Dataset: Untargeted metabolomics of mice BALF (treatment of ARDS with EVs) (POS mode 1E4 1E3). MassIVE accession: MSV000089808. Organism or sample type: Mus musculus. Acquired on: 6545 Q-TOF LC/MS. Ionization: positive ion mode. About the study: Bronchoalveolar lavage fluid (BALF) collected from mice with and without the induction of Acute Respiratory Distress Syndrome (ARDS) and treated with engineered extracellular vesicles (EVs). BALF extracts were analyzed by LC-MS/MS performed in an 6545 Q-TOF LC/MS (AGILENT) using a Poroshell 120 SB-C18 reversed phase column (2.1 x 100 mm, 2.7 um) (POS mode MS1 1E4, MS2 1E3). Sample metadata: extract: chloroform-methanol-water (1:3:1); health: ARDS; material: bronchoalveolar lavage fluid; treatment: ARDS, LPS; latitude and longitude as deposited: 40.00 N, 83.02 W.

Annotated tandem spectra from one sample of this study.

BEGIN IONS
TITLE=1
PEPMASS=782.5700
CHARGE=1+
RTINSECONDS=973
782.569 41 C42H82NNaO8P+ precursor
723.493 20 C39H73NaO8P+
599.502 12
184.074 100
146.982 13 C2H5NaO4P+
124.999 3
90.978 3
87.099 3
86.097 13 C5H12N+
END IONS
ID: Ion formula C42H82NNaO8P+; adduct and structure open. Likely class: Glycerophospholipids. Estimated probability 0.97.

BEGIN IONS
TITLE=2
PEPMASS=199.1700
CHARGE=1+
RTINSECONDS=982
166.963 6
134.993 7
124.940 8
120.953 5
116.104 8
114.997 7
111.118 55 C8H15+
88.954 5
84.959 7
83.086 6 C6H11+
69.069 100 C5H9+
57.069 4 C4H9+
55.055 15 C4H7+
END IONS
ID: Ion formula C12H23O2+; adduct and structure open. Estimated probability 1.00.
Candidates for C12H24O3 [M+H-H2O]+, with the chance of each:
- CC(C)C(=O)OCC(C)(C)C(O)C(C)C: 16%
- not listed: 84%

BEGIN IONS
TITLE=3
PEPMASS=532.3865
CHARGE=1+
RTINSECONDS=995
532.387 5 C28H54NO8+ precursor
515.361 31 C28H51O8+
511.278 7
487.074 7
449.239 4
403.232 30 C20H35O8+
365.265 4
359.203 4
351.210 5
321.244 14
303.230 7
297.167 4
277.216 34 C18H29O2+
235.994 7
235.132 6 C14H19O3+
233.193 30
221.138 9
209.119 33
191.140 3
191.104 6
177.112 46
175.095 5
165.092 26 C10H13O2+
155.008 6
147.082 11
133.087 100
131.072 8 C6H11O3+
121.064 18 C8H9O+
110.058 5
108.080 8
89.059 65
87.044 15 C4H7O2+
79.054 6 C6H7+
73.066 6 C4H9O+
62.060 5
57.071 35 C4H9+
END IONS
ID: Ion formula C28H54NO8+; adduct and structure open. Likely class: Benzene and substituted derivatives. Estimated probability 1.00.

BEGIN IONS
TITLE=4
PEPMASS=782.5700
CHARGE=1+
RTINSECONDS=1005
782.570 34 C42H82NNaO8P+ precursor
723.496 17 C39H73NaO8P+
599.500 9
577.520 5
184.074 100
146.981 13 C2H5NaO4P+
86.098 10
60.080 3
END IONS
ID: Ion formula C42H82NNaO8P+; adduct and structure open. Estimated probability 0.97.

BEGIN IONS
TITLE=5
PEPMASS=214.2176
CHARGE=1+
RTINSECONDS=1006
214.217 100 C13H28NO+ precursor
85.100 15 C6H13+
71.086 27 C5H11+
57.070 57 C4H9+
END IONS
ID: Ion formula C13H28NO+; adduct and structure open. Estimated probability 1.00.

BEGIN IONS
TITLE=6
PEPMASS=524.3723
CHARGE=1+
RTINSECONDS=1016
524.371 55 C26H55NO7P+ precursor
506.357 14 C26H53NO6P+
439.233 4
343.166 4
341.317 6
184.074 66 C5H15NO4P+
104.107 100 C5H14NO+
99.119 4
60.082 5 C3H10N+
END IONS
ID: [M+H]+ of LPC 18:0, C26H54NO7P (rule-based lipid annotation).

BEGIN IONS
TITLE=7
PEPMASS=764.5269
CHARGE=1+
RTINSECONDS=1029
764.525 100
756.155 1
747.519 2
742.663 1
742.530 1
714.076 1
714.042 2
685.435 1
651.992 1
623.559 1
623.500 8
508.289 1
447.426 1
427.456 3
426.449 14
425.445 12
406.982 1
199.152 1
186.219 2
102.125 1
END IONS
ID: Fragments are those of a phosphatidylethanolamine. Mass fits PE 38:6, C43H74NO8P, as [M+H]+.

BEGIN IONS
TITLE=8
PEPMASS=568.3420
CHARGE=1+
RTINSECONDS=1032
568.339 41 C30H51NO7P+ precursor
550.331 18 C30H49NO6P+
518.467 4
478.333 5
281.050 4
237.220 3
184.074 100 C5H15NO4P+
166.059 7
144.072 4
124.998 3
118.989 5 C3H4O3P+
104.107 92 C5H14NO+
86.096 6 C5H12N+
END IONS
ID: [M+H]+ of LPC 22:6, C30H50NO7P (rule-based lipid annotation). The chain is known only by its carbons and double bonds.

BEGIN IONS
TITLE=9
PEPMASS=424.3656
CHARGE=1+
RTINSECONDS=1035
363.004 6
242.285 4
239.150 69 C10H23O6+
214.252 5 C14H32N+
203.108 6
195.123 7 C8H19O5+
186.221 22 C12H28N+
177.111 12
151.099 6
133.086 66
131.159 5
130.158 18
115.059 4
89.060 100
87.045 5 C4H7O2+
66.978 3
57.069 13 C4H9+
END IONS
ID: Ion formula C22H50NO6+; adduct and structure open. Likely class: Organooxygen compounds. Estimated probability 0.98.

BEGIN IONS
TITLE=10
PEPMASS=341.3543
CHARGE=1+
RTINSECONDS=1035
341.353 30 C21H45N2O+ precursor
295.193 10
156.139 12 C9H18NO+
130.159 100 C8H20N+
100.076 6 C5H10NO+
74.097 5 C4H12N+
57.070 19 C4H9+
END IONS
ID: Ion C21H45N2O+, likely [M+H]+ of C21H44N2O; structure open. Likely class: Organic carbonic acids and derivatives. Estimated probability 0.98.
Candidates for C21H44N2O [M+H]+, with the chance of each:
- 1,1-dibutyl-3-dodecylurea, CCCCCCCCCCCCNC(=O)N(CCCC)CCCC: 48%
- not listed: 52%

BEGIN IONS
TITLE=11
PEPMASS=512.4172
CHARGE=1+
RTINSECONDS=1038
480.161 5
447.796 4
341.307 3
327.204 28 C14H31O8+
283.174 4 C12H27O7+
239.077 6
221.140 5 C10H21O5+
177.111 24 C8H17O4+
133.086 100 C6H13O3+
89.060 65 C4H9O2+
73.065 3
END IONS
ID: Ion C26H58NO8+, likely [M+NH4]+ of C26H54O8; structure open. Estimated probability 0.94.
Candidates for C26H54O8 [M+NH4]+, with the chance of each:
- Dodecylheptaglycol, CCCCCCCCCCCCOCCOCCOCCOCCOCCOCCOCCO: 30%
- CCCCCCCCCCC(C)OCCOCCOCCOCCOCCOCCOCCO (in silico): 5%
- not listed: 65%

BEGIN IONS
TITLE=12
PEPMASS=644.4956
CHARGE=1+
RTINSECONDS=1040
529.251 5
479.670 4
479.326 14
459.282 37 C20H43O11+
371.228 7 C16H35O9+
355.069 4
262.248 4
237.075 5 C12H13O5+
221.139 11 C10H21O5+
184.072 3
177.115 33
169.197 6 C12H25+
163.080 4
159.083 6
146.982 8
133.087 100 C6H13O3+
131.071 16 C6H11O3+
117.093 3
104.106 5
89.060 80 C4H9O2+
87.046 5
85.100 11 C6H13+
71.087 5 C5H11+
59.048 4
END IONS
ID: Ion formula C32H70NO11+; adduct and structure open. Likely class: Organooxygen compounds. Estimated probability 0.96.

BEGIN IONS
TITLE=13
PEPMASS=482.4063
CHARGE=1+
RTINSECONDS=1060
368.347 5
283.176 44 C12H27O7+
281.257 3
243.290 7
242.284 8 C16H36N+
239.145 9
221.142 6
214.250 5
195.120 10
177.115 31
133.087 60
125.038 5
107.071 5 C4H11O3+
89.060 100
86.104 6
85.101 5 C6H13+
60.044 6
59.049 6 C3H7O+
END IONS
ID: Ion formula C25H56NO7+; adduct and structure open. Likely class: Organooxygen compounds. Estimated probability 0.96.

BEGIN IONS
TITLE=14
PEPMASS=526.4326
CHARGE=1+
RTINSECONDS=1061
481.507 6
481.035 4
478.327 4
476.313 5
463.831 3
371.182 3
327.201 40 C14H31O8+
293.179 7
283.177 7 C12H27O7+
265.167 3
221.136 4
203.107 3
195.123 7 C8H19O5+
177.114 27
175.055 4
151.096 3
133.086 75
89.060 100
81.069 7 C6H9+
END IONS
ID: Ion C27H60NO8+, likely [M+NH4]+ of C27H56O8; structure open. Likely class: Organooxygen compounds. Estimated probability 0.96.
Candidates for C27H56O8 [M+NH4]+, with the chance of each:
- CCCCCCCCCCCCCOCCOCCOCCOCCOCCOCCOCCO: 19%
- CCCCCCCCCCCC(C)OCCOCCOCCOCCOCCOCCOCCO (in silico): 10%
- not listed: 71%

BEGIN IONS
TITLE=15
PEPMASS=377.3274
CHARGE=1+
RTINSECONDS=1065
345.233 3
330.839 5
324.228 6
292.871 5
280.082 4
277.201 18 C14H29O5+
267.165 15
195.122 25 C8H19O5+
178.960 6
163.018 6
158.997 5
151.094 9
133.087 33
110.106 8
104.109 4
95.087 6
89.060 100
86.097 4
60.081 6
57.071 10 C4H9+
55.054 13 C4H7+
END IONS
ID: Ion C21H45O5+, likely [M+H]+ of C21H44O5; structure open. Likely class: Organooxygen compounds. Estimated probability 0.91.
Candidates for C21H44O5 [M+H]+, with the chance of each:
- 2-[2-[2-(2-tridecoxyethoxy)ethoxy]ethoxy]ethanol, CCCCCCCCCCCCCOCCOCCOCCOCCO: 46%
- not listed: 54%

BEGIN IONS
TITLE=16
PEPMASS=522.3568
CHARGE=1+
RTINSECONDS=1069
522.356 48 C26H53NO7P+ precursor
505.350 4
504.342 10 C26H51NO6P+
494.727 3
478.328 3
436.835 3
386.165 5
268.172 3
184.075 100 C12H10NO+
104.107 77 C5H14NO+
102.092 8 C5H12NO+
86.096 11 C5H12N+
60.077 6
57.071 6 C4H9+
END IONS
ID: LPC 18:1, C26H52NO7P, [M+H]+; lysophosphatidylcholine by its class-specific fragments.

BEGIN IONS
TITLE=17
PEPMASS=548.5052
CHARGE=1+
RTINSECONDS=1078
503.322 6
478.318 3
457.204 4
419.353 12 C27H47O3+
321.692 5
219.174 7 C15H23O+
205.121 6 C13H17O2+
197.223 4
167.072 48 C9H11O3+
163.110 5
149.059 100 C9H9O2+
107.049 53 C7H7O+
85.100 6 C6H13+
71.084 8 C5H11+
57.069 7 C4H9+
END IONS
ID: Irganox 1076, CCCCCCCCCCCCCCCCCCOC(=O)CCc1cc(C(C)(C)C)c(O)c(C(C)(C)C)c1 or a close isomer (C35H62O3, [M+NH4]+). Likely class: Fatty Acyls. Estimated probability 0.91.
Candidates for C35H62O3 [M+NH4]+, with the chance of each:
- Irganox 1076, CCCCCCCCCCCCCCCCCCOC(=O)CCc1cc(C(C)(C)C)c(O)c(C(C)(C)C)c1: 40%
- not listed: 60%
